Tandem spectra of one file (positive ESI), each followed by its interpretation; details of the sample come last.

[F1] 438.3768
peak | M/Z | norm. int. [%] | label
1 | 55.054 | 1 | 
2 | 57.070 | 42 | C4H9+
3 | 69.070 | 5 | C5H9+
4 | 71.085 | 45 | C5H11+
5 | 73.064 | 1 | 
6 | 81.069 | 5 | C6H9+
7 | 83.085 | 5 | C6H11+
8 | 85.101 | 31 | C6H13+
9 | 87.044 | 3 | 
10 | 89.059 | 100 | 
11 | 93.069 | 2 | 
12 | 95.085 | 4 | C7H11+
13 | 97.101 | 3 | 
14 | 99.116 | 7 | C7H15+
15 | 109.101 | 3 | 
16 | 111.116 | 4 | 
17 | 113.132 | 5 | C8H17+
18 | 119.085 | 1 | 
19 | 121.100 | 2 | 
20 | 123.116 | 2 | 
21 | 125.096 | 1 | 
22 | 125.132 | 1 | 
23 | 127.147 | 3 | 
24 | 133.085 | 66 | 
25 | 135.116 | 1 | 
26 | 139.075 | 1 | 
27 | 149.022 | 1 | 
28 | 151.096 | 5 | C6H15O4+
29 | 163.074 | 3 | 
30 | 177.111 | 14 | 
31 | 195.121 | 4 | C8H19O5+
32 | 239.148 | 46 | C10H23O6+
33 | 271.262 | 4 | 
34 | 315.289 | 1 | 
35 | 394.330 | 1 | 
36 | 421.350 | 43 | C23H49O6+ (NH3 lost)
Annotation: C23H52NO6+; most likely C23H48O6 as [M+NH4]+. No structure assigned. Class: Organooxygen compounds. (p = 0.99). RT = 641 s.
Possible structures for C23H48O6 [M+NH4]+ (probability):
0.30 2-[2-[2-[2-(2-tridecoxyethoxy)ethoxy]ethoxy]ethoxy]ethanol, CCCCCCCCCCCCCOCCOCCOCCOCCOCCO
0.70 none of these

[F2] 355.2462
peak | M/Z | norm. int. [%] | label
1 | 67.054 | 4 | C5H7+
2 | 69.070 | 5 | C5H9+
3 | 71.049 | 3 | 
4 | 79.054 | 3 | 
5 | 81.069 | 10 | C6H9+
6 | 83.085 | 3 | 
7 | 85.064 | 2 | 
8 | 93.069 | 4 | 
9 | 95.085 | 7 | C7H11+
10 | 97.064 | 3 | 
11 | 97.101 | 3 | 
12 | 99.080 | 2 | 
13 | 105.070 | 2 | 
14 | 107.085 | 4 | C8H11+
15 | 109.064 | 4 | C7H9O+
16 | 109.101 | 6 | C8H13+
17 | 111.043 | 2 | 
18 | 119.085 | 3 | 
19 | 121.101 | 7 | C9H13+
20 | 123.080 | 4 | 
21 | 123.116 | 3 | 
22 | 133.101 | 4 | 
23 | 135.116 | 3 | 
24 | 139.111 | 3 | 
25 | 147.116 | 3 | 
26 | 151.111 | 2 | 
27 | 193.121 | 3 | 
28 | 207.137 | 6 | C13H19O2+
29 | 245.190 | 3 | 
30 | 249.183 | 3 | 
31 | 263.199 | 22 | C17H27O2+ (C3H8O3 lost)
32 | 273.184 | 5 | C18H25O2+ (C2H10O3 lost)
33 | 291.194 | 100 | C18H27O3+ (C2H8O2 lost)
34 | 305.246 | 2 | 
35 | 323.220 | 46 | C19H31O4+ (CH4O lost)
36 | 323.254 | 2 | 
Annotation: C20H35O5+; most likely C20H34O5 as [M+H]+. No structure assigned. (p = 0.93). RT = 627 s

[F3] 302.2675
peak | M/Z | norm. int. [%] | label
1 | 57.070 | 6 | C4H9+
2 | 67.054 | 4 | 
3 | 69.070 | 14 | C5H9+
4 | 71.049 | 6 | C4H7O+
5 | 71.085 | 9 | C5H11+
6 | 71.935 | 7 | 
7 | 81.069 | 11 | C6H9+
8 | 83.085 | 14 | C6H11+
9 | 85.064 | 9 | C5H9O+
10 | 95.085 | 14 | C7H11+
11 | 97.064 | 3 | 
12 | 97.101 | 16 | C7H13+
13 | 99.080 | 15 | C6H11O+
14 | 109.101 | 11 | C8H13+
15 | 111.116 | 9 | C8H15+
16 | 113.095 | 7 | C7H13O+
17 | 121.101 | 7 | C9H13+
18 | 123.116 | 8 | C9H15+
19 | 125.132 | 4 | 
20 | 133.101 | 4 | C10H13+
21 | 135.116 | 6 | C10H15+
22 | 137.132 | 5 | C10H17+
23 | 147.116 | 6 | C11H15+
24 | 151.111 | 3 | 
25 | 151.147 | 4 | C11H19+
26 | 153.126 | 4 | 
27 | 161.132 | 4 | C12H17+
28 | 165.127 | 4 | C11H17O+
29 | 179.142 | 3 | 
30 | 207.210 | 4 | C15H27+ (C2H9NO3 lost)
31 | 217.194 | 15 | C16H25+ (CH11NO3 lost)
32 | 225.220 | 8 | C15H29O+ (C2H7NO2 lost)
33 | 235.205 | 11 | C16H27O+ (CH9NO2 lost)
34 | 253.215 | 8 | C16H29O2+ (CH7NO lost)
35 | 271.225 | 100 | C16H31O3+ (CH5N lost)
36 | 285.241 | 7 | C17H33O3+ (NH3 lost)
Annotation: Composition C17H36NO3+; not identified further. (p = 1.00). RT = 640 s

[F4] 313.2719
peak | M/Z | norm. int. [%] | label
1 | 55.054 | 3 | C4H7+
2 | 57.034 | 12 | C3H5O+
3 | 57.070 | 39 | C4H9+
4 | 67.054 | 5 | C5H7+
5 | 69.070 | 8 | C5H9+
6 | 71.049 | 1 | 
7 | 71.085 | 33 | C5H11+
8 | 81.069 | 12 | C6H9+
9 | 83.085 | 12 | C6H11+
10 | 85.064 | 1 | 
11 | 85.101 | 23 | C6H13+
12 | 89.059 | 3 | 
13 | 93.070 | 1 | 
14 | 95.085 | 18 | C7H11+
15 | 97.064 | 1 | 
16 | 97.101 | 7 | C7H13+
17 | 99.080 | 1 | 
18 | 99.116 | 2 | C7H15+
19 | 103.075 | 3 | C5H11O2+
20 | 107.085 | 1 | 
21 | 109.101 | 10 | C8H13+
22 | 111.116 | 2 | C8H15+
23 | 113.132 | 1 | 
24 | 117.090 | 1 | 
25 | 121.100 | 1 | 
26 | 123.116 | 5 | C9H15+
27 | 125.095 | 1 | 
28 | 125.132 | 1 | 
29 | 135.116 | 1 | 
30 | 137.132 | 2 | C10H17+
31 | 151.147 | 1 | 
32 | 163.147 | 1 | 
33 | 221.225 | 1 | 
34 | 239.235 | 4 | C16H31O+ (C3H6O2 lost)
35 | 257.246 | 6 | C16H33O2+ (C3H4O lost)
36 | 313.272 | 100 | precursor
Annotation: Composition C19H37O3+; not identified further. (p = 1.00). RT = 625 s

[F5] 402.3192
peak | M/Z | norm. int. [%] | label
1 | 57.070 | 27 | C4H9+
2 | 67.054 | 27 | C5H7+
3 | 69.070 | 48 | C5H9+
4 | 71.958 | 76 | 
5 | 81.070 | 81 | C6H9+
6 | 83.085 | 35 | C6H11+
7 | 93.069 | 33 | C7H9+
8 | 95.085 | 100 | C7H11+
9 | 97.101 | 35 | C7H13+
10 | 101.059 | 22 | C5H9O2+
11 | 107.085 | 35 | C8H11+
12 | 109.101 | 72 | C8H13+
13 | 111.043 | 32 | C6H7O2+
14 | 119.085 | 26 | C9H11+
15 | 121.100 | 42 | C9H13+
16 | 122.095 | 28 | 
17 | 123.116 | 44 | C9H15+
18 | 129.018 | 30 | C5H5O4+
19 | 133.100 | 36 | C10H13+
20 | 135.116 | 37 | C10H15+
21 | 137.095 | 21 | C9H13O+
22 | 137.132 | 30 | C10H17+
23 | 141.090 | 24 | C8H13O2+
24 | 147.116 | 30 | C11H15+
25 | 149.132 | 20 | C11H17+
26 | 151.111 | 24 | C10H15O+
27 | 175.147 | 20 | C13H19+
28 | 185.080 | 28 | C9H13O4+
29 | 283.262 | 28 | C18H35O2+
30 | 289.251 | 20 | C20H33O+
31 | 307.261 | 93 | C20H35O2+ (C2H9NO3 lost)
32 | 317.245 | 62 | C21H33O2+ (CH11NO3 lost)
33 | 335.256 | 98 | C21H35O3+ (CH9NO2 lost)
34 | 339.288 | 24 | C21H39O3+ (CH5NO2 lost)
35 | 353.267 | 75 | C21H37O4+ (CH7NO lost)
36 | 367.281 | 21 | 
Annotation: Composition C22H44NO5+; not identified further. (p = 0.99). RT = 630 s

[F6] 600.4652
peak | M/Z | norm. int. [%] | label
1 | 57.070 | 23 | C4H9+
2 | 69.070 | 2 | C5H9+
3 | 71.085 | 25 | C5H11+
4 | 73.064 | 8 | C4H9O+
5 | 83.085 | 2 | C6H11+
6 | 85.101 | 18 | C6H13+
7 | 87.044 | 6 | C4H7O2+
8 | 89.059 | 100 | C4H9O2+
9 | 95.085 | 1 | 
10 | 97.101 | 4 | C7H13+
11 | 99.116 | 5 | C7H15+
12 | 107.070 | 1 | C4H11O3+
13 | 111.117 | 3 | C8H15+
14 | 113.132 | 3 | C8H17+
15 | 117.090 | 6 | C6H13O2+
16 | 127.147 | 1 | C9H19+
17 | 130.086 | 1 | 
18 | 131.070 | 2 | C6H11O3+
19 | 133.085 | 57 | C6H13O3+
20 | 161.116 | 1 | C8H17O3+
21 | 169.194 | 3 | C12H25+
22 | 177.111 | 21 | C8H17O4+
23 | 213.221 | 2 | C14H29O+
24 | 221.137 | 5 | C10H21O5+
25 | 257.246 | 9 | C16H33O2+
26 | 265.163 | 2 | C12H25O6+
27 | 283.173 | 1 | C12H27O7+
28 | 301.271 | 5 | C18H37O3+
29 | 309.188 | 1 | 
30 | 327.199 | 1 | C14H31O8+
31 | 371.225 | 1 | 
32 | 415.252 | 7 | C18H39O10+
33 | 539.412 | 1 | 
34 | 583.438 | 11 | C30H63O10+ (NH3 lost)
35 | 600.461 | 5 | precursor
Annotation: C30H62O10, seen as [M+NH4]+. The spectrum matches Polidocanol, CCCCCCCCCCCCOCCOCCOCCOCCOCCOCCOCCOCCOCCO (MSI level 2). The spectrum does not place double bonds or branches. RT = 636 s

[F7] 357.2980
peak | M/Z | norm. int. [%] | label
1 | 55.054 | 18 | C4H7+
2 | 57.070 | 33 | C4H9+
3 | 67.054 | 40 | C5H7+
4 | 69.070 | 60 | C5H9+
5 | 71.085 | 24 | C5H11+
6 | 79.054 | 18 | C6H7+
7 | 81.069 | 75 | C6H9+
8 | 83.085 | 68 | C6H11+
9 | 85.101 | 18 | C6H13+
10 | 93.069 | 36 | C7H9+
11 | 95.085 | 90 | C7H11+
12 | 97.064 | 26 | C6H9O+
13 | 97.101 | 56 | C7H13+
14 | 107.085 | 43 | C8H11+
15 | 109.101 | 57 | C8H13+
16 | 111.080 | 11 | C7H11O+
17 | 111.116 | 27 | C8H15+
18 | 113.059 | 12 | 
19 | 121.100 | 100 | C9H13+
20 | 123.116 | 30 | C9H15+
21 | 125.095 | 12 | C8H13O+
22 | 135.116 | 83 | C10H15+
23 | 137.132 | 15 | C10H17+
24 | 139.111 | 11 | C9H15O+
25 | 149.132 | 46 | C11H17+
26 | 151.147 | 14 | C11H19+
27 | 163.147 | 20 | C12H19+
28 | 165.163 | 13 | C12H21+
29 | 177.163 | 13 | C13H21+
30 | 247.241 | 97 | C18H31+
31 | 265.215 | 11 | 
32 | 265.251 | 91 | C18H33O+ (C3H8O3 lost)
33 | 275.200 | 18 | 
34 | 293.210 | 17 | 
35 | 311.220 | 20 | 
36 | 339.288 | 62 | C21H39O3+ (H2O lost)
Annotation: C21H40O4, seen as [M+H]+: MG 18:1. The chain is known only by its carbons and double bonds. RT = 634 s

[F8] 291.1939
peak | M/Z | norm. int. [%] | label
1 | 55.054 | 7 | C4H7+
2 | 67.054 | 25 | C5H7+
3 | 69.070 | 5 | C5H9+
4 | 71.085 | 12 | C5H11+
5 | 79.054 | 13 | C6H7+
6 | 81.069 | 15 | C6H9+
7 | 83.085 | 7 | C6H11+
8 | 91.054 | 5 | C7H7+
9 | 93.069 | 21 | C7H9+
10 | 95.085 | 10 | C7H11+
11 | 97.101 | 7 | C7H13+
12 | 99.080 | 11 | C6H11O+
13 | 107.085 | 28 | C8H11+
14 | 109.101 | 21 | C8H13+
15 | 119.085 | 5 | C9H11+
16 | 121.100 | 8 | C9H13+
17 | 125.095 | 13 | C8H13O+
18 | 133.100 | 5 | C10H13+
19 | 135.080 | 14 | C9H11O+
20 | 135.116 | 6 | C10H15+
21 | 147.116 | 6 | C11H15+
22 | 149.132 | 4 | C11H17+
23 | 151.111 | 16 | C10H15O+
24 | 153.090 | 9 | C9H13O2+
25 | 165.090 | 100 | C10H13O2+
26 | 171.101 | 18 | C9H15O3+
27 | 175.111 | 5 | C12H15O+
28 | 177.126 | 9 | C12H17O+
29 | 179.106 | 14 | C11H15O2+
30 | 179.142 | 5 | C12H19O+
31 | 193.121 | 17 | C12H17O2+ (C6H10O lost)
32 | 205.158 | 5 | C14H21O+ (C4H6O2 lost)
33 | 245.189 | 27 | C17H25O+ (CH2O2 lost)
34 | 263.199 | 15 | C17H27O2+ (CO lost)
35 | 273.184 | 9 | C18H25O2+ (H2O lost)
36 | 291.194 | 61 | precursor
Annotation: Composition C18H27O3+; not identified further. (p = 1.00) Co-elutes with F2, which gives this ion as a fragment: possibly formed in the source. RT = 628 s

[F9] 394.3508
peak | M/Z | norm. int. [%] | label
1 | 57.070 | 31 | C4H9+
2 | 67.054 | 1 | 
3 | 69.070 | 4 | 
4 | 71.085 | 41 | C5H11+
5 | 81.069 | 4 | 
6 | 83.085 | 4 | 
7 | 85.064 | 100 | C5H9O+
8 | 85.101 | 26 | C6H13+
9 | 87.044 | 3 | 
10 | 89.059 | 49 | 
11 | 93.069 | 1 | 
12 | 95.085 | 3 | 
13 | 97.101 | 3 | 
14 | 99.080 | 1 | 
15 | 99.116 | 4 | C7H15+
16 | 103.039 | 2 | 
17 | 105.069 | 1 | 
18 | 107.070 | 4 | C4H11O3+
19 | 107.085 | 1 | 
20 | 109.101 | 3 | 
21 | 111.116 | 3 | 
22 | 113.132 | 3 | 
23 | 119.085 | 2 | 
24 | 121.101 | 1 | 
25 | 123.116 | 2 | 
26 | 127.148 | 2 | 
27 | 133.085 | 24 | 
28 | 135.116 | 2 | 
29 | 149.023 | 5 | 
30 | 151.096 | 4 | 
31 | 161.132 | 1 | 
32 | 163.096 | 1 | 
33 | 177.111 | 6 | 
34 | 195.122 | 39 | C8H19O5+
35 | 377.324 | 29 | C21H45O5+ (NH3 lost)
Annotation: C21H48NO5+; most likely C21H44O5 as [M+NH4]+. No structure assigned. Class: Organooxygen compounds. (p = 0.94). RT = 639 s.
Possible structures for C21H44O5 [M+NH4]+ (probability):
0.30 2-[2-[2-(2-tridecoxyethoxy)ethoxy]ethoxy]ethanol, CCCCCCCCCCCCCOCCOCCOCCOCCO
0.05 2-[2-[2-[2-(11-methyldodecoxy)ethoxy]ethoxy]ethoxy]ethanol, CC(C)CCCCCCCCCCOCCOCCOCCOCCO
0.65 none of these

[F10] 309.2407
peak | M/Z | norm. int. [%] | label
1 | 55.054 | 10 | C4H7+
2 | 57.070 | 16 | C4H9+
3 | 67.054 | 21 | C5H7+
4 | 69.070 | 19 | C5H9+
5 | 71.085 | 22 | C5H11+
6 | 79.054 | 12 | C6H7+
7 | 81.069 | 36 | C6H9+
8 | 83.085 | 17 | C6H11+
9 | 85.064 | 10 | C5H9O+
10 | 93.069 | 25 | C7H9+
11 | 95.085 | 32 | C7H11+
12 | 97.064 | 13 | C6H9O+
13 | 97.101 | 14 | C7H13+
14 | 99.080 | 20 | C6H11O+
15 | 107.085 | 21 | C8H11+
16 | 109.101 | 29 | C8H13+
17 | 111.080 | 10 | C7H11O+
18 | 119.085 | 14 | C9H11+
19 | 121.100 | 24 | C9H13+
20 | 123.116 | 11 | C9H15+
21 | 125.095 | 10 | C8H13O+
22 | 133.101 | 21 | C10H13+
23 | 135.116 | 22 | C10H15+
24 | 147.116 | 15 | C11H15+
25 | 149.132 | 15 | C11H17+
26 | 151.111 | 14 | C10H15O+
27 | 161.132 | 12 | C12H17+
28 | 165.127 | 12 | C11H17O+
29 | 175.147 | 12 | C13H19+
30 | 179.142 | 12 | C12H19O+
31 | 231.209 | 13 | C17H27+ (C2H6O3 lost)
32 | 241.193 | 12 | C18H25+ (CH8O3 lost)
33 | 249.220 | 12 | C17H29O+ (C2H4O2 lost)
34 | 259.204 | 24 | C18H27O+ (CH6O2 lost)
35 | 277.215 | 100 | C18H29O2+ (CH4O lost)
36 | 291.230 | 12 | C19H31O2+ (H2O lost)
Annotation: Composition C19H33O3+; not identified further. Class: Fatty Acyls. (p = 1.00). RT = 638 s

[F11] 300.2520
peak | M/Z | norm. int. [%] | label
1 | 55.018 | 2 | 
2 | 55.054 | 7 | C4H7+
3 | 57.070 | 7 | C4H9+
4 | 67.054 | 12 | C5H7+
5 | 69.069 | 7 | C5H9+
6 | 79.054 | 4 | 
7 | 81.069 | 18 | C6H9+
8 | 83.085 | 10 | C6H11+
9 | 85.064 | 4 | 
10 | 85.101 | 14 | C6H13+
11 | 89.059 | 5 | 
12 | 93.069 | 6 | C7H9+
13 | 95.085 | 26 | C7H11+
14 | 97.101 | 16 | C7H13+
15 | 107.085 | 9 | C8H11+
16 | 109.101 | 24 | C8H13+
17 | 113.095 | 24 | C7H13O+
18 | 119.085 | 4 | 
19 | 121.101 | 15 | C9H13+
20 | 123.080 | 2 | 
21 | 123.116 | 13 | C9H15+
22 | 125.095 | 33 | C8H13O+
23 | 133.101 | 5 | C10H13+
24 | 135.080 | 5 | C9H11O+
25 | 135.116 | 9 | C10H15+
26 | 139.111 | 2 | 
27 | 149.132 | 4 | C11H17+
28 | 153.090 | 4 | C9H13O2+
29 | 155.105 | 7 | C9H15O2+
30 | 203.126 | 7 | 
31 | 205.194 | 11 | C15H25+ (C2H9NO3 lost)
32 | 215.178 | 8 | C16H23+ (CH11NO3 lost)
33 | 223.204 | 5 | C15H27O+ (C2H7NO2 lost)
34 | 233.189 | 15 | C16H25O+ (CH9NO2 lost)
35 | 251.199 | 100 | C16H27O2+ (CH7NO lost)
36 | 283.225 | 25 | C17H31O3+ (NH3 lost)
Annotation: Composition C17H34NO3+; not identified further. (p = 1.00). RT = 629 s

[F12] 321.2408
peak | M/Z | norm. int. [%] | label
1 | 55.054 | 3 | 
2 | 67.054 | 4 | C5H7+
3 | 69.070 | 4 | C5H9+
4 | 79.054 | 4 | 
5 | 81.069 | 8 | C6H9+
6 | 83.085 | 4 | C6H11+
7 | 93.069 | 5 | C7H9+
8 | 95.085 | 11 | C7H11+
9 | 97.101 | 4 | C7H13+
10 | 105.069 | 6 | C8H9+
11 | 107.085 | 9 | C8H11+
12 | 109.101 | 6 | C8H13+
13 | 119.085 | 7 | C9H11+
14 | 121.064 | 6 | C8H9O+
15 | 121.100 | 5 | C9H13+
16 | 123.116 | 4 | 
17 | 131.085 | 3 | 
18 | 133.100 | 5 | C10H13+
19 | 135.080 | 5 | C9H11O+
20 | 135.116 | 3 | 
21 | 145.100 | 3 | 
22 | 147.116 | 4 | C11H15+
23 | 149.132 | 4 | 
24 | 161.132 | 6 | C12H17+
25 | 163.111 | 7 | C11H15O+
26 | 173.132 | 3 | 
27 | 175.148 | 3 | 
28 | 177.126 | 17 | C12H17O+
29 | 187.147 | 4 | 
30 | 191.142 | 3 | 
31 | 243.210 | 4 | 
32 | 261.220 | 20 | C18H29O+ (C2H4O2 lost)
33 | 271.204 | 6 | C19H27O+ (CH6O2 lost)
34 | 289.215 | 100 | C19H29O2+ (CH4O lost)
35 | 303.232 | 5 | 
36 | 321.239 | 7 | precursor
Annotation: Composition C20H33O3+; not identified further. (p = 1.00). RT = 645 s

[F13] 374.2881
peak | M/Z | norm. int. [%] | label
1 | 67.054 | 7 | C5H7+
2 | 69.070 | 7 | C5H9+
3 | 71.914 | 14 | 
4 | 81.069 | 14 | C6H9+
5 | 93.069 | 7 | C7H9+
6 | 95.085 | 14 | C7H11+
7 | 97.101 | 6 | C7H13+
8 | 99.043 | 7 | C5H7O2+
9 | 107.085 | 7 | C8H11+
10 | 109.101 | 16 | C8H13+
11 | 111.044 | 16 | C6H7O2+
12 | 115.038 | 6 | C5H7O3+
13 | 121.100 | 11 | C9H13+
14 | 123.116 | 9 | C9H15+
15 | 127.075 | 10 | C7H11O2+
16 | 133.101 | 10 | C10H13+
17 | 135.116 | 12 | C10H15+
18 | 147.116 | 6 | C11H15+
19 | 159.116 | 6 | C12H15+
20 | 167.106 | 6 | C10H15O2+
21 | 169.121 | 11 | C10H17O2+
22 | 173.132 | 5 | C13H17+
23 | 177.163 | 6 | C13H21+
24 | 215.178 | 11 | 
25 | 229.194 | 9 | C17H25+
26 | 237.220 | 20 | C16H29O+
27 | 239.178 | 7 | 
28 | 247.205 | 7 | C17H27O+
29 | 257.189 | 17 | C18H25O+
30 | 265.215 | 26 | C17H29O2+
31 | 275.199 | 49 | C18H27O2+ (C2H13NO3 lost)
32 | 289.216 | 8 | C19H29O2+ (CH11NO3 lost)
33 | 293.209 | 61 | C18H29O3+ (C2H11NO2 lost)
34 | 307.225 | 7 | C19H31O3+ (CH9NO2 lost)
35 | 311.220 | 100 | C18H31O4+ (C2H9NO lost)
36 | 325.235 | 36 | C19H33O4+ (CH7NO lost)
Annotation: C20H40NO5+; most likely C20H36O5 as [M+NH4]+. No structure assigned. (p = 0.95). RT = 633 s

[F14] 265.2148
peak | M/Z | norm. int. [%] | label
1 | 55.054 | 13 | C4H7+
2 | 57.070 | 11 | C4H9+
3 | 67.054 | 75 | C5H7+
4 | 69.070 | 28 | C5H9+
5 | 71.085 | 12 | C5H11+
6 | 79.054 | 36 | C6H7+
7 | 81.069 | 91 | C6H9+
8 | 83.085 | 15 | C6H11+
9 | 85.064 | 21 | C5H9O+
10 | 91.054 | 16 | C7H7+
11 | 93.069 | 82 | C7H9+
12 | 95.085 | 87 | C7H11+
13 | 105.069 | 10 | C8H9+
14 | 107.085 | 79 | C8H11+
15 | 109.101 | 42 | C8H13+
16 | 117.069 | 11 | C9H9+
17 | 119.085 | 18 | C9H11+
18 | 121.101 | 98 | C9H13+
19 | 123.116 | 27 | C9H15+
20 | 131.085 | 45 | C10H11+
21 | 133.101 | 23 | C10H13+
22 | 135.080 | 37 | C9H11O+
23 | 135.116 | 60 | C10H15+
24 | 137.095 | 12 | C9H13O+
25 | 137.132 | 19 | C10H17+
26 | 145.100 | 28 | C11H13+
27 | 149.095 | 72 | C10H13O+
28 | 149.132 | 51 | C11H17+
29 | 159.116 | 20 | 
30 | 163.111 | 32 | C11H15O+
31 | 181.121 | 11 | C11H17O2+ (C6H12 lost)
32 | 191.178 | 92 | C14H23+ (C3H6O2 lost)
33 | 205.194 | 24 | C15H25+ (C2H4O2 lost)
34 | 215.178 | 63 | C16H23+ (CH6O2 lost)
35 | 233.189 | 91 | C16H25O+ (CH4O lost)
36 | 265.215 | 100 | precursor
Annotation: Composition C17H29O2+; not identified further. (p = 1.00). RT = 647 s

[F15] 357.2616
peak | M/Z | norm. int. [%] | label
1 | 67.054 | 8 | C5H7+
2 | 69.070 | 8 | C5H9+
3 | 81.069 | 14 | C6H9+
4 | 83.049 | 6 | C5H7O+
5 | 83.085 | 7 | C6H11+
6 | 85.028 | 5 | C4H5O2+
7 | 93.069 | 8 | C7H9+
8 | 95.085 | 20 | C7H11+
9 | 97.064 | 3 | 
10 | 97.101 | 5 | C7H13+
11 | 107.085 | 8 | C8H11+
12 | 109.101 | 12 | C8H13+
13 | 111.043 | 32 | C6H7O2+
14 | 115.038 | 3 | 
15 | 119.085 | 4 | C9H11+
16 | 121.100 | 15 | C9H13+
17 | 123.116 | 5 | C9H15+
18 | 125.059 | 4 | 
19 | 131.085 | 3 | 
20 | 133.100 | 6 | C10H13+
21 | 135.080 | 3 | 
22 | 135.116 | 11 | C10H15+
23 | 139.075 | 4 | 
24 | 145.101 | 4 | 
25 | 147.116 | 4 | 
26 | 149.096 | 3 | 
27 | 149.132 | 4 | C11H17+
28 | 153.090 | 5 | C9H13O2+
29 | 219.210 | 6 | C16H27+
30 | 229.194 | 4 | C17H25+
31 | 237.220 | 30 | C16H29O+
32 | 247.204 | 8 | C17H27O+
33 | 265.215 | 27 | C17H29O2+ (C3H8O3 lost)
34 | 275.199 | 19 | C18H27O2+ (C2H10O3 lost)
35 | 293.210 | 66 | C18H29O3+ (C2H8O2 lost)
36 | 311.220 | 100 | C18H31O4+ (C2H6O lost)
Annotation: C20H37O5+; most likely C20H36O5 as [M+H]+. No structure assigned. (p = 0.93). RT = 637 s

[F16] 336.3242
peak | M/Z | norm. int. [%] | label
1 | 55.054 | 21 | C4H7+
2 | 57.070 | 27 | C4H9+
3 | 67.054 | 38 | C5H7+
4 | 69.070 | 62 | C5H9+
5 | 71.085 | 21 | C5H11+
6 | 81.069 | 81 | C6H9+
7 | 83.085 | 62 | C6H11+
8 | 85.101 | 10 | C6H13+
9 | 89.059 | 15 | 
10 | 93.069 | 19 | C7H9+
11 | 95.085 | 91 | C7H11+
12 | 97.064 | 12 | C6H9O+
13 | 97.101 | 53 | C7H13+
14 | 100.075 | 16 | C5H10NO+
15 | 105.069 | 10 | C8H9+
16 | 107.085 | 18 | C8H11+
17 | 109.101 | 63 | C8H13+
18 | 111.080 | 10 | C7H11O+
19 | 111.116 | 22 | C8H15+
20 | 114.091 | 19 | C6H12NO+
21 | 119.085 | 17 | C9H11+
22 | 121.101 | 32 | C9H13+
23 | 123.116 | 35 | C9H15+
24 | 128.106 | 12 | C7H14NO+
25 | 133.100 | 25 | C10H13+
26 | 135.116 | 25 | C10H15+
27 | 137.132 | 17 | C10H17+
28 | 147.116 | 19 | C11H15+
29 | 149.132 | 15 | C11H17+
30 | 151.096 | 9 | 
31 | 161.131 | 18 | C12H17+
32 | 175.147 | 12 | C13H19+
33 | 301.287 | 43 | C22H37+ (H2O + NH3 lost)
34 | 304.233 | 12 | 
35 | 319.298 | 100 | C22H39O+ (NH3 lost)
36 | 336.324 | 64 | precursor
Annotation: C22H42NO+; most likely C22H41NO as [M+H]+. No structure assigned. (p = 0.94). RT = 645 s

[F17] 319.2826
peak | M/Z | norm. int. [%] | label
1 | 55.054 | 1 | 
2 | 57.070 | 30 | C4H9+
3 | 69.070 | 2 | 
4 | 71.085 | 27 | C5H11+
5 | 73.064 | 2 | C4H9O+
6 | 81.069 | 1 | 
7 | 83.085 | 2 | 
8 | 85.101 | 17 | C6H13+
9 | 89.059 | 100 | 
10 | 95.085 | 2 | 
11 | 97.101 | 2 | C7H13+
12 | 99.116 | 2 | C7H15+
13 | 107.070 | 5 | C4H11O3+
14 | 109.101 | 1 | 
15 | 111.116 | 1 | 
16 | 113.132 | 1 | 
17 | 121.101 | 1 | 
18 | 133.085 | 16 | 
19 | 151.096 | 27 | C6H15O4+
Annotation: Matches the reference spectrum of Triethylene Glycol Monododecyl Ether. Formula C18H38O4, ion [M+H]+, structure CCCCCCCCCCCCOCCOCCOCCO. Chain isomers are possible. RT = 641 s

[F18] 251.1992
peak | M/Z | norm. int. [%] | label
1 | 55.018 | 16 | C3H3O+
2 | 55.054 | 15 | C4H7+
3 | 57.070 | 17 | C4H9+
4 | 67.054 | 30 | C5H7+
5 | 69.070 | 14 | C5H9+
6 | 71.085 | 23 | C5H11+
7 | 79.054 | 13 | C6H7+
8 | 81.069 | 51 | C6H9+
9 | 83.085 | 9 | C6H11+
10 | 85.064 | 8 | C5H9O+
11 | 85.101 | 62 | C6H13+
12 | 93.069 | 23 | C7H9+
13 | 95.085 | 59 | C7H11+
14 | 97.101 | 15 | C7H13+
15 | 99.080 | 28 | C6H11O+
16 | 107.085 | 21 | C8H11+
17 | 109.101 | 37 | C8H13+
18 | 111.080 | 7 | C7H11O+
19 | 113.095 | 84 | C7H13O+
20 | 119.085 | 8 | C9H11+
21 | 121.101 | 34 | C9H13+
22 | 123.080 | 7 | C8H11O+
23 | 123.116 | 14 | C9H15+
24 | 125.095 | 42 | C8H13O+
25 | 133.101 | 9 | C10H13+
26 | 135.116 | 21 | C10H15+
27 | 139.111 | 9 | C9H15O+
28 | 141.090 | 14 | C8H13O2+
29 | 149.096 | 8 | C10H13O+
30 | 149.132 | 9 | C11H17+
31 | 153.127 | 8 | C10H17O+ (C6H10O lost)
32 | 155.106 | 15 | C9H15O2+ (C7H12 lost)
33 | 205.194 | 13 | C15H25+ (CH2O2 lost)
34 | 215.178 | 9 | C16H23+ (2 H2O lost)
35 | 233.189 | 21 | C16H25O+ (H2O lost)
36 | 251.199 | 100 | precursor
Annotation: Composition C16H27O2+; not identified further. (p = 1.00). RT = 627 s

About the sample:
Source given for the study: environmental samples
Sample: material: algae extract 45% in marine DOM; extract: PPL solid-phase extraction; method: laboratory 30
Data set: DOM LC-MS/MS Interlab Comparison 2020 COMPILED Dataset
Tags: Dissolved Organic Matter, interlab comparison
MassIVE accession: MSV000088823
